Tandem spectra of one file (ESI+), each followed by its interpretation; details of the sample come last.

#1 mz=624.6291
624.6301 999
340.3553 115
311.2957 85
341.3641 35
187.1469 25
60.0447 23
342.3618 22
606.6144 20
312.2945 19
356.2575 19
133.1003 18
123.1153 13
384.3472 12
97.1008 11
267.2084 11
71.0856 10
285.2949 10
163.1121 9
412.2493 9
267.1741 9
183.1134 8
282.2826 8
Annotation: Ion formula C40H82NO3+; adduct and structure open. Confidence 0.90. Observed at 11.0 min.
Ranked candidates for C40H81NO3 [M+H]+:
  0.13 2-[2-hydroxyethyl(octadecyl)amino]ethyl octadecanoate, CCCCCCCCCCCCCCCCCCN(CCO)CCOC(=O)CCCCCCCCCCCCCCCCC
  0.03 2-(1-hydroxyicosan-3-ylamino)ethyl octadecanoate, CCCCCCCCCCCCCCCCCC(=O)OCCNC(CCO)CCCCCCCCCCCCCCCCC
  0.84 none of these
Peak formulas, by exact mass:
  624.6301 C40H82NO3+ precursor
  384.3472 C23H46NO3+
  340.3553 C22H46NO+
  311.2957 C20H39O2+
  187.1469 C14H19+
  163.1121 C11H15O+
  133.1003 C10H13+
  97.1008 C7H13+
  71.0856 C5H11+
  60.0447 C2H6NO+

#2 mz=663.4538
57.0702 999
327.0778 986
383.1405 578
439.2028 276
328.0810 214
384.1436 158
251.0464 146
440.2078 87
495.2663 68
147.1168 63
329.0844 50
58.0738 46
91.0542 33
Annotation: Ion C42H64O4P+, likely [M+H]+ of C42H63O4P; structure open. Likely class: Organic phosphoric acids and derivatives. Confidence 0.97. Observed at 11.9 min.
Ranked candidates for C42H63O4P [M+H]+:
  0.47 Tris(2,4-di-tert-butylphenyl)phosphate, CC(C)(C)c1ccc(OP(=O)(Oc2ccc(C(C)(C)C)cc2C(C)(C)C)Oc2ccc(C(C)(C)C)cc2C(C)(C)C)c(C(C)(C)C)c1
  0.05 tris[2-(2,4,4-trimethylpentan-2-yl)phenyl] phosphate, CC(C)(C)CC(C)(C)c1ccccc1OP(=O)(Oc1ccccc1C(C)(C)CC(C)(C)C)Oc1ccccc1C(C)(C)CC(C)(C)C
  0.48 none of these
Peak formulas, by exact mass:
  495.2663 C30H40O4P+ loss of C12H24
  439.2028 C26H32O4P+
  383.1405 C22H24O4P+
  327.0778 C18H16O4P+
  251.0464 C12H12O4P+
  147.1168 C11H15+
  57.0702 C4H9+

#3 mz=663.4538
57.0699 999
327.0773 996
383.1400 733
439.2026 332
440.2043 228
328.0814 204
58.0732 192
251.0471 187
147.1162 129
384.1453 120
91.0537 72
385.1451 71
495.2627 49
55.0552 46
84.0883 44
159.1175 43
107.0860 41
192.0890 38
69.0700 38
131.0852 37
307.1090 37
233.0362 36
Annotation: Ion C42H64O4P+, likely [M+H]+ of C42H63O4P; structure open. Likely class: Organic phosphoric acids and derivatives. Confidence 0.95. Observed at 12.0 min.
Ranked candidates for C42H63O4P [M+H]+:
  0.46 Tris(2,4-di-tert-butylphenyl)phosphate, CC(C)(C)c1ccc(OP(=O)(Oc2ccc(C(C)(C)C)cc2C(C)(C)C)Oc2ccc(C(C)(C)C)cc2C(C)(C)C)c(C(C)(C)C)c1
  0.05 tris[2-(2,4,4-trimethylpentan-2-yl)phenyl] phosphate, CC(C)(C)CC(C)(C)c1ccccc1OP(=O)(Oc1ccccc1C(C)(C)CC(C)(C)C)Oc1ccccc1C(C)(C)CC(C)(C)C
  0.49 none of these
Peak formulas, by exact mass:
  495.2627 C30H40O4P+ loss of C12H24
  439.2026 C26H32O4P+
  383.1400 C22H24O4P+
  327.0773 C18H16O4P+
  251.0471 C12H12O4P+
  159.1175 C12H15+
  147.1162 C11H15+
  107.0860 C8H11+
  91.0537 C7H7+
  57.0699 C4H9+

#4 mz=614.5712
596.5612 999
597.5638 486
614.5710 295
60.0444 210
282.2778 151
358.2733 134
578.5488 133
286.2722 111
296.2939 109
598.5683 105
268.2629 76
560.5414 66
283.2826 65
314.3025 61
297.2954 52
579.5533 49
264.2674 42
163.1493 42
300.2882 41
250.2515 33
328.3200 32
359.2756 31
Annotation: Ion C37H76NO5+, likely [M+H]+ of C37H75NO5; structure open. Likely class: Sphingolipids. Confidence 0.95. Observed at 12.0 min.
Peak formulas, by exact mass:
  614.5710 C37H76NO5+ precursor
  596.5612 C37H74NO4+ loss of H2O
  578.5488 C37H72NO3+ loss of 2 H2O
  560.5414 C37H70NO2+ loss of 3 H2O
  300.2882 C18H38NO2+
  296.2939 C19H38NO+
  282.2778 C18H36NO+
  268.2629 C17H34NO+
  264.2674 C18H34N+
  60.0444 C2H6NO+

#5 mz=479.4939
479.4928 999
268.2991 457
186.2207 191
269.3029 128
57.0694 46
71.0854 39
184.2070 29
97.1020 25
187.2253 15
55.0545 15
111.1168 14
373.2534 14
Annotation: Ion C31H63N2O+, likely [M+H]+ of C31H62N2O; structure open. Confidence 0.93. Observed at 12.0 min.
Ranked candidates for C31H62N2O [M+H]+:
  0.18 CCCCCCCCC=CCCCCCCCCNC(=O)NCCCCCCCCCCCC (in silico)
  0.82 none of these
Peak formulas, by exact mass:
  479.4928 C31H63N2O+ precursor
  268.2991 C18H38N+
  186.2207 C12H28N+
  97.1020 C7H13+
  71.0854 C5H11+
  57.0694 C4H9+

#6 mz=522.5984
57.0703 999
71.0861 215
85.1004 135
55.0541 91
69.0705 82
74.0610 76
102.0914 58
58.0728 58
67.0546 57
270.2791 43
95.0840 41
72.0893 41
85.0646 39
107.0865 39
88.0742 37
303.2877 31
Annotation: Ion formula C36H76N+; adduct and structure open. Likely class: Organonitrogen compounds. Confidence 0.99. Observed at 11.2 min.
Peak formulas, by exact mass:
  85.1004 C6H13+
  71.0861 C5H11+
  69.0705 C5H9+
  57.0703 C4H9+
  55.0541 C4H7+

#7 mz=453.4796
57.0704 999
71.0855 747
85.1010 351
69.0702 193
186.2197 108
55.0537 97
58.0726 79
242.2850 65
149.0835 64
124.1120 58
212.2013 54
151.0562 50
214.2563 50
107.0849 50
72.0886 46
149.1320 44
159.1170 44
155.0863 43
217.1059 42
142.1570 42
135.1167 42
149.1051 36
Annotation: Ion formula C29H61N2O+; adduct and structure open. Confidence 1.00. Observed at 12.0 min.
Peak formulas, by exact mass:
  242.2850 C16H36N+
  212.2013 C13H26NO+
  149.1320 C11H17+
  135.1167 C10H15+
  124.1120 C8H14N+
  107.0849 C8H11+
  85.1010 C6H13+
  71.0855 C5H11+
  69.0702 C5H9+
  57.0704 C4H9+
  55.0537 C4H7+

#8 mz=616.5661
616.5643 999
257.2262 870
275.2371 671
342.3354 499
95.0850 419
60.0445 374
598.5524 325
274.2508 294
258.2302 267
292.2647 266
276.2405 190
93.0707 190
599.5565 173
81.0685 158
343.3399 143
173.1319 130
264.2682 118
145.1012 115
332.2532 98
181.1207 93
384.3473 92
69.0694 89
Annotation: Formula only (level 4): C40H73NO3, [M+H]+. Observed at 11.5 min.
Peak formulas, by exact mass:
  616.5643 C40H74NO3+ precursor
  598.5524 C40H72NO2+ loss of H2O
  384.3473 C23H46NO3+
  342.3354 C21H44NO2+
  292.2647 C19H34NO+
  275.2371 C19H31O+
  264.2682 C18H34N+
  257.2262 C19H29+
  173.1319 C13H17+
  145.1012 C11H13+
  95.0850 C7H11+
  93.0707 C7H9+
  69.0694 C5H9+
  60.0445 C2H6NO+

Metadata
Source: Tunicata
Instrument: 6545 Q-TOF LC/MS
Preparation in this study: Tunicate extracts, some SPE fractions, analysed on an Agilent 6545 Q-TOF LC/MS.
Material: tunicate
Method: Agilent 6545 Q-TOF LC/MS
Data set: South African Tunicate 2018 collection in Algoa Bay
